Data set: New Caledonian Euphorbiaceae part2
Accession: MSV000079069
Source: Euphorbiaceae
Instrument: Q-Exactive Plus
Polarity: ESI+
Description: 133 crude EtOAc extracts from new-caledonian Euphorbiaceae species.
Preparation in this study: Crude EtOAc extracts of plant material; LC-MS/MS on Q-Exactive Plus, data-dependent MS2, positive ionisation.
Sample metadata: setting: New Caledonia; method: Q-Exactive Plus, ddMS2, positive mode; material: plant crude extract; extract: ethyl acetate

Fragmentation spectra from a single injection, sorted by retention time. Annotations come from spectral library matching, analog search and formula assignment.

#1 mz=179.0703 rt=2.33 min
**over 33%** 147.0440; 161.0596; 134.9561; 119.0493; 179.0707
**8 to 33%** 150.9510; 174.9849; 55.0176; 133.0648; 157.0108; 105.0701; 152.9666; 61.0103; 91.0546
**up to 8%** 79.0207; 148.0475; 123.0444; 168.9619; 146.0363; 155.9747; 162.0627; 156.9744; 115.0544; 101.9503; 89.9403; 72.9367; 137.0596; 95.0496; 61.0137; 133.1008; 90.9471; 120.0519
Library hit: Coniferyl aldehyde; C10H10O3; [M+H]+; COc1cc(C=CC=O)ccc1O. Compound class: Benzenoids > Phenols.
Peaks: 55.0176 C3H3O+ loss of C7H8O2; 91.0546 C7H7+ benzyl/tropylium; 95.0496 C6H7O+ loss of C4H4O2; 105.0701 C8H9+ loss of C2H2O3; 115.0544 C9H7+ loss of CH2O2 + H2O; 119.0493 C8H7O+ loss of C2H4O2; 123.0444 C7H7O2+ loss of C3H4O; 133.0648 C9H9O+ loss of CH2O2; 137.0596 C8H9O2+ loss of C2H2O; 147.0440 C9H7O2+ coumaroyl acylium; 161.0596 C10H9O2+ loss of H2O; 179.0707 C10H11O3+ (precursor)

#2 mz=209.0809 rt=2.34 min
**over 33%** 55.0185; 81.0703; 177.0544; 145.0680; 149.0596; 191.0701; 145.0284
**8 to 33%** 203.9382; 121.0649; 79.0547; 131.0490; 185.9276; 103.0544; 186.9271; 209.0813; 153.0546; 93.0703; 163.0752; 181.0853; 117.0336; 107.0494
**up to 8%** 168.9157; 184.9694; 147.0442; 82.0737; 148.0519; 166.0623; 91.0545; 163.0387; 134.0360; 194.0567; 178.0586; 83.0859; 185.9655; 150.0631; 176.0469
C11H12O4, [M+H]+: Sinapaldehyde or an isomer (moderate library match). COc1cc(C=CC=O)cc(OC)c1O. Compound class: Benzenoids / Phenols.
Peaks: 55.0185 C3H3O+ loss of C8H10O3; 91.0545 C7H7+ loss of C4H6O4; 93.0703 C7H9+ loss of C4H4O4; 103.0544 C8H7+ loss of C3H6O4; 107.0494 C7H7O+ loss of C4H6O3; 117.0336 C8H5O+ loss of C3H8O3; 121.0649 C8H9O+ loss of C3H4O3; 131.0490 C9H7O+ loss of C2H6O3; 145.0284 C9H5O2+ loss of C2H8O2; 147.0442 C9H7O2+ loss of C2H6O2; 149.0596 C9H9O2+ loss of C2H4O2; 153.0546 C8H9O3+ loss of C3H4O; 177.0544 C10H9O3+ loss of CH4O; 191.0701 C11H11O3+ loss of H2O; 209.0813 C11H13O4+ (precursor)

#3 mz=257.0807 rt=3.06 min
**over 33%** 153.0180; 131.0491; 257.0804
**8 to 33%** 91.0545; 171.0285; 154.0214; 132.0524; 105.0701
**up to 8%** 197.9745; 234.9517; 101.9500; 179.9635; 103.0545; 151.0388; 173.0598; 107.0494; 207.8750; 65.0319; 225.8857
[M+H]+, C15H12O4, O=C1CC(c2ccccc2)Oc2cc(O)cc(O)c21, Pinocembrin [level 2]. Class: Phenylpropanoids and polyketides / Flavonoids.
Peaks: 103.0545 C8H7+ loss of C7H6O4; 107.0494 C7H7O+ loss of C8H6O3; 131.0491 C9H7O+ loss of C6H6O3; 151.0388 C8H7O3+ loss of C7H6O; 153.0180 C7H5O4+ loss of C8H8; 173.0598 C11H9O2+ loss of C4H4O2; 257.0804 C15H13O4+ (precursor)

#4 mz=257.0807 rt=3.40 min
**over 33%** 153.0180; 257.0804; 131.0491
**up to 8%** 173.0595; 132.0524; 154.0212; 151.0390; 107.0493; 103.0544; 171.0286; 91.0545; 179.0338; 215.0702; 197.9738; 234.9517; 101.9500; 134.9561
[M+H]+, C15H12O4, c1ccc(C2CC(=O)c3c(O)cc(O)cc3O2)cc1, Pinocembrin [level 2]. Belongs to Flavonoids.
Peaks: 103.0544 C8H7+ loss of C7H6O4; 107.0493 C7H7O+ loss of C8H6O3; 131.0491 C9H7O+ loss of C6H6O3; 151.0390 C8H7O3+ loss of C7H6O; 153.0180 C7H5O4+ loss of C8H8; 173.0595 C11H9O2+ loss of C4H4O2; 179.0338 C9H7O4+ loss of C6H6; 215.0702 C13H11O3+ loss of C2H2O; 257.0804 C15H13O4+ (precursor)

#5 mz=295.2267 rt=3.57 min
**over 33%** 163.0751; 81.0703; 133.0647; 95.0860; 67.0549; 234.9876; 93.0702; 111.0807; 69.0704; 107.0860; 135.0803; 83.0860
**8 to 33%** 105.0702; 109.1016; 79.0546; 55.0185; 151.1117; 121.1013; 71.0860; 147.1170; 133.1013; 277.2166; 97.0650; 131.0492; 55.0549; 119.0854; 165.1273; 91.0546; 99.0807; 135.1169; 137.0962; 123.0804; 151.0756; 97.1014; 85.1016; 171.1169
Best formula C18H30O3 as [M+H]+; not identified further.
Peaks: 55.0185 C3H3O+; 55.0549 C4H7+; 67.0549 C5H7+; 69.0704 C5H9+; 71.0860 C5H11+; 79.0546 C6H7+; 81.0703 C6H9+; 83.0860 C6H11+; 85.1016 C6H13+; 91.0546 C7H7+; 93.0702 C7H9+; 95.0860 C7H11+; 97.0650 C6H9O+ loss of C12H22O2; 97.1014 C7H13+ loss of C11H18O3; 99.0807 C6H11O+ loss of C12H20O2; 105.0702 C8H9+ loss of C10H22O3; 107.0860 C8H11+ loss of C10H20O3; 109.1016 C8H13+ loss of C10H18O3; 111.0807 C7H11O+ loss of C11H20O2; 119.0854 C9H11+ loss of C9H20O3; 123.0804 C8H11O+ loss of C10H20O2; 131.0492 C9H7O+ loss of C9H24O2; 133.0647 C9H9O+ loss of C9H22O2; 135.0803 C9H11O+ loss of C9H20O2; 137.0962 C9H13O+ loss of C9H18O2; 151.0756 C9H11O2+ loss of C9H20O; 151.1117 C10H15O+ loss of C8H16O2; 165.1273 C11H17O+ loss of C7H14O2; 277.2166 C18H29O2+ loss of H2O

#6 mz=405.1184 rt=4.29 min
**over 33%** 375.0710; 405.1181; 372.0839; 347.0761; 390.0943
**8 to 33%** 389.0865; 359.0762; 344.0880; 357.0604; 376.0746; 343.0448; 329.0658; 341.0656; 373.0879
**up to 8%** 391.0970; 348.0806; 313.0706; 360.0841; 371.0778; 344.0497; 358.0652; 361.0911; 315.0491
[M+H]+, C20H20O9, c1c(O)c(OC)c(O)c2c(=O)c(OC)c(-c3cc(OC)c(OC)c(OC)c3)oc12, 5,7-dihydroxy-3,6-dimethoxy-2-(3,4,5-trimethoxyphenyl)-4H-chromen-4-one [level 2]. Compound class: Phenylpropanoids and polyketides / Flavonoids.
Peaks: 313.0706 C17H13O6+ loss of C3H8O3; 315.0491 C16H11O7+ loss of C4H10O2; 329.0658 C17H13O7+ loss of C3H8O2; 341.0656 C18H13O7+ loss of C2H8O2; 343.0448 C17H11O8+ loss of C3H10O; 347.0761 C17H15O8+ loss of C3H6O; 357.0604 C18H13O8+ loss of C2H8O; 359.0762 C18H15O8+ loss of C2H6O; 361.0911 C18H17O8+ loss of C2H4O; 371.0778 C19H15O8+ loss of CH6O; 372.0839 C19H16O8+•; 375.0710 C18H15O9+ loss of C2H6; 389.0865 C19H17O9+ loss of CH4; 390.0943 C19H18O9+•; 405.1181 C20H21O9+ (precursor)

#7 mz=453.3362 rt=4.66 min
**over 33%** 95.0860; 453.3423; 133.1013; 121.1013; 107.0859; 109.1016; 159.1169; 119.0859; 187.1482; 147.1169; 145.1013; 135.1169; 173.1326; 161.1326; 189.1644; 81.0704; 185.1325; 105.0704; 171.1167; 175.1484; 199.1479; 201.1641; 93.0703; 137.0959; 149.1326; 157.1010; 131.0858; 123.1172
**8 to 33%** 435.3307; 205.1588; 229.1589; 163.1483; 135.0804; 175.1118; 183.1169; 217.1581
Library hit: enoxolone; C30H46O4; [M+H-H2O]+; CC1(C(=O)O)CCC2(C)CCC3(C)C(=CC(=O)C4C5(C)CCC(O)C(C)(C)C5CCC43C)C2C1. (Lipids and lipid-like molecules / Prenol lipids).
Peaks: 81.0704 C6H9+; 93.0703 C7H9+; 95.0860 C7H11+; 105.0704 C8H9+; 107.0859 C8H11+; 109.1016 C8H13+; 119.0859 C9H11+; 131.0858 C10H11+; 135.0804 C9H11O+; 157.1010 C12H13+; 163.1483 C12H19+; 171.1167 C13H15+; 173.1326 C13H17+; 175.1118 C12H15O+; 175.1484 C13H19+; 183.1169 C14H15+; 185.1325 C14H17+; 187.1482 C14H19+; 189.1644 C14H21+; 199.1479 C15H19+; 201.1641 C15H21+; 217.1581 C15H21O+; 453.3423 C30H45O3+ (precursor)

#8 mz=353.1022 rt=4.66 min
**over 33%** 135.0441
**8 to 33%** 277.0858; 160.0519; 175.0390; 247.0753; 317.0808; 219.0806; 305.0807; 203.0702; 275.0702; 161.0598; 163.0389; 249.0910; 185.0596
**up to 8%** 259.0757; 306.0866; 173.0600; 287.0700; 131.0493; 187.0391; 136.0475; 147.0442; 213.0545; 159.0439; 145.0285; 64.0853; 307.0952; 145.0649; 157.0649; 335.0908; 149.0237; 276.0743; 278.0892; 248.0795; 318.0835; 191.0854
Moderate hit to Savinin, O=C1OCC(Cc2ccc3c(c2)OCO3)C1=Cc1ccc2c(c1)OCO2; C20H16O6 as [M+H]+. The formula is firmer than the structure. (Lignans, neolignans and related compounds > Furanoid lignans).
Peaks: 131.0493 C9H7O+; 135.0441 C8H7O2+; 145.0285 C9H5O2+; 147.0442 C9H7O2+; 149.0237 C8H5O3+; 159.0439 C10H7O2+ loss of C10H10O4; 160.0519 C10H8O2+•; 161.0598 C10H9O2+ loss of C10H8O4; 163.0389 C9H7O3+ loss of C11H10O3; 173.0600 C11H9O2+ loss of C9H8O4; 175.0390 C10H7O3+ loss of C10H10O3; 185.0596 C12H9O2+ loss of C8H8O4; 191.0854 C15H11+ loss of C5H6O6; 219.0806 C16H11O+ loss of C4H6O5; 247.0753 C17H11O2+ loss of C3H6O4; 249.0910 C17H13O2+ loss of C3H4O4; 259.0757 C18H11O2+ loss of C2H6O4; 275.0702 C18H11O3+ loss of C2H6O3; 277.0858 C18H13O3+ loss of C2H4O3; 287.0700 C19H11O3+ loss of CH6O3; 305.0807 C19H13O4+ loss of CH4O2; 317.0808 C20H13O4+ loss of 2 H2O

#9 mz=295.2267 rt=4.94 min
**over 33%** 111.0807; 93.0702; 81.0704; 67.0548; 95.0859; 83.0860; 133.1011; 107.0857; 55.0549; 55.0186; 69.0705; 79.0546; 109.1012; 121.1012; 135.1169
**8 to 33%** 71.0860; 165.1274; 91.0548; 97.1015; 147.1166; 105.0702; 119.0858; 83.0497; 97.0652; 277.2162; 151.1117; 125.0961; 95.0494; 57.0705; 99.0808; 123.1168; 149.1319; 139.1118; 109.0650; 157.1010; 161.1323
Level 4: C18H30O3 | [M+H]+.
Peaks: 55.0186 C3H3O+; 55.0549 C4H7+; 57.0705 C4H9+; 67.0548 C5H7+; 69.0705 C5H9+; 71.0860 C5H11+; 79.0546 C6H7+; 81.0704 C6H9+; 83.0497 C5H7O+; 83.0860 C6H11+; 91.0548 C7H7+; 93.0702 C7H9+; 95.0494 C6H7O+; 95.0859 C7H11+; 97.0652 C6H9O+ loss of C12H22O2; 97.1015 C7H13+ loss of C11H18O3; 99.0808 C6H11O+ loss of C12H20O2; 105.0702 C8H9+ loss of C10H22O3; 107.0857 C8H11+ loss of C10H20O3; 109.0650 C7H9O+ loss of C11H22O2; 109.1012 C8H13+ loss of C10H18O3; 111.0807 C7H11O+ loss of C11H20O2; 119.0858 C9H11+ loss of C9H20O3; 125.0961 C8H13O+ loss of C10H18O2; 139.1118 C9H15O+ loss of C9H16O2; 151.1117 C10H15O+ loss of C8H16O2; 157.1010 C12H13+ loss of C6H18O3; 165.1274 C11H17O+ loss of C7H14O2; 277.2162 C18H29O2+ loss of H2O

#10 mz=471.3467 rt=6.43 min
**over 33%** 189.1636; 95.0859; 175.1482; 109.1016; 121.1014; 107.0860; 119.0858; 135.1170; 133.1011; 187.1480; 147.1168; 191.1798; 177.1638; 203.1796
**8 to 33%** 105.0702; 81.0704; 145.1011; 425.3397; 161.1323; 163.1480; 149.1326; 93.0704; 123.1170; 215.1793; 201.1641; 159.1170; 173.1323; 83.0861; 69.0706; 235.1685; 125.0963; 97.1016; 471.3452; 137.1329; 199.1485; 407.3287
[M+H]+ of C30H46O4. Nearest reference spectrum Enoxolone, CC1(C(=O)O)CCC2(C)CCC3(C)C(=C2C1)CC(=O)C1C2(C)CCC(O)C(C)(C)C2CCC13C; the fit is partial, so an isomer is as likely.
Peaks: 69.0706 C5H9+; 81.0704 C6H9+; 83.0861 C6H11+; 93.0704 C7H9+; 95.0859 C7H11+; 105.0702 C8H9+; 107.0860 C8H11+; 109.1016 C8H13+; 119.0858 C9H11+; 137.1329 C10H17+; 163.1480 C12H19+; 173.1323 C13H17+; 175.1482 C13H19+; 177.1638 C13H21+; 187.1480 C14H19+; 189.1636 C14H21+; 191.1798 C14H23+; 199.1485 C15H19+; 471.3452 C30H47O4+ (precursor)

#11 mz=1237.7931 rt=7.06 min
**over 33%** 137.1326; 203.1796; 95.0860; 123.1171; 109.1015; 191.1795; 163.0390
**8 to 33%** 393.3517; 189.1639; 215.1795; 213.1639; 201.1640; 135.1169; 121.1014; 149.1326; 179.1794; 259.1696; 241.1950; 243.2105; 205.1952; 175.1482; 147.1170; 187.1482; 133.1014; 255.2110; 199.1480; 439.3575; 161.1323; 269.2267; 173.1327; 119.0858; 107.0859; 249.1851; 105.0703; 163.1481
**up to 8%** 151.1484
Tentative: 3beta-O-cis-caffeoylbetulinic acid (C39H54O6, [2M+H]+), C=C(C)C1CCC2(C(=O)O)CCC3(C)C(CCC4C5(C)CCC(OC(=O)C=Cc6ccc(O)c(O)c6)C(C)(C)C5CCC43C)C12, or a close isomer. Compound class: Lipids and lipid-like molecules / Prenol lipids.
Peaks: 95.0860 C7H11+; 107.0859 C8H11+; 109.1015 C8H13+; 137.1326 C10H17+; 163.0390 C9H7O3+; 179.1794 C13H23+; 191.1795 C14H23+; 199.1480 C15H19+; 201.1640 C15H21+; 203.1796 C15H23+; 205.1952 C15H25+; 241.1950 C18H25+; 243.2105 C18H27+; 259.1696 C17H23O2+; 393.3517 C29H45+; 439.3575 C30H47O2+

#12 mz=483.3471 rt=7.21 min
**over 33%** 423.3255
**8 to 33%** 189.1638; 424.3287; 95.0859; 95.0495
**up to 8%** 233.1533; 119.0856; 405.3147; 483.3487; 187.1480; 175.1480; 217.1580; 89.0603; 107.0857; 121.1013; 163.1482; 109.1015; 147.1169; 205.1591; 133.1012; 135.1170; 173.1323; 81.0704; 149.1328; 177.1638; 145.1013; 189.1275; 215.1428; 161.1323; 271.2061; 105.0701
C31H46O4, [M+H]+: COC(=O)C1(C)CCC2(C)CCC3(C)C(=CC(=O)C4C5(C)CCC(=O)C(C)(C)C5CCC43C)C2C1 or an isomer (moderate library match). Ambiguous: COC(=O)C1(C)CCC2(C)CCC3(C)C(=C2C1)CC(=O)C1C2(C)CCC(=O)C(C)(C)C2CCC13C fits too. Class: Lipids and lipid-like molecules > Prenol lipids.
Peaks: 81.0704 C6H9+; 95.0859 C7H11+; 107.0857 C8H11+; 109.1015 C8H13+; 119.0856 C9H11+; 163.1482 C12H19+; 173.1323 C13H17+; 175.1480 C13H19+; 177.1638 C13H21+; 187.1480 C14H19+; 189.1638 C14H21+; 205.1591 C14H21O+; 215.1428 C15H19O+; 217.1580 C15H21O+; 233.1533 C15H21O2+; 271.2061 C19H27O+; 405.3147 C29H41O+ loss of C2H6O3; 423.3255 C29H43O2+ loss of C2H4O2; 483.3487 C31H47O4+ (precursor)

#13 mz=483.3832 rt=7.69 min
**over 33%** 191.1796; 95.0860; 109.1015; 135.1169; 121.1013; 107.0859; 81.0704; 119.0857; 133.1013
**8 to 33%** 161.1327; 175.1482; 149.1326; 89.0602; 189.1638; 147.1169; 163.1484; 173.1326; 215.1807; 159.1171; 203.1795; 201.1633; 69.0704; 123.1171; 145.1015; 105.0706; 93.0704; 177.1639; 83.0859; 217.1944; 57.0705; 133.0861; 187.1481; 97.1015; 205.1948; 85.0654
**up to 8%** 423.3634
Level 4: C32H50O3 | [M+H]+.
Peaks: 57.0705 C4H9+; 69.0704 C5H9+; 81.0704 C6H9+; 83.0859 C6H11+; 85.0654 C5H9O+; 93.0704 C7H9+; 95.0860 C7H11+; 97.1015 C7H13+; 105.0706 C8H9+; 107.0859 C8H11+; 109.1015 C8H13+; 119.0857 C9H11+; 163.1484 C12H19+; 173.1326 C13H17+; 175.1482 C13H19+; 177.1639 C13H21+; 187.1481 C14H19+; 189.1638 C14H21+; 191.1796 C14H23+; 201.1633 C15H21+; 203.1795 C15H23+; 205.1948 C15H25+; 215.1807 C16H23+; 423.3634 C30H47O+ loss of C2H4O2

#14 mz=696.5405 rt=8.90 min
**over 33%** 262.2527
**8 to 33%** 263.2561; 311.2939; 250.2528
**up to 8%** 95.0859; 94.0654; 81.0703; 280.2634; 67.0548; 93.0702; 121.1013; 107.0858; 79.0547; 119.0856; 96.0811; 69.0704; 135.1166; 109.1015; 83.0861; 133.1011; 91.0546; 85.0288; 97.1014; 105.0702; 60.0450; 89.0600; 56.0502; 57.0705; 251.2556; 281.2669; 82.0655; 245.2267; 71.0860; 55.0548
Level 3: C40H73NO8 | [M+H]+ | HexCer 18:2;O2/16:1 or isomer. Compound class: hexosylceramide.
Peaks: 91.0546 C7H7+; 93.0702 C7H9+; 94.0654 C6H8N+; 95.0859 C7H11+; 96.0811 C6H10N+; 97.1014 C7H13+; 105.0702 C8H9+; 107.0858 C8H11+; 109.1015 C8H13+; 119.0856 C9H11+; 245.2267 C18H29+; 250.2528 C17H32N+; 262.2527 C18H32N+; 280.2634 C18H34NO+
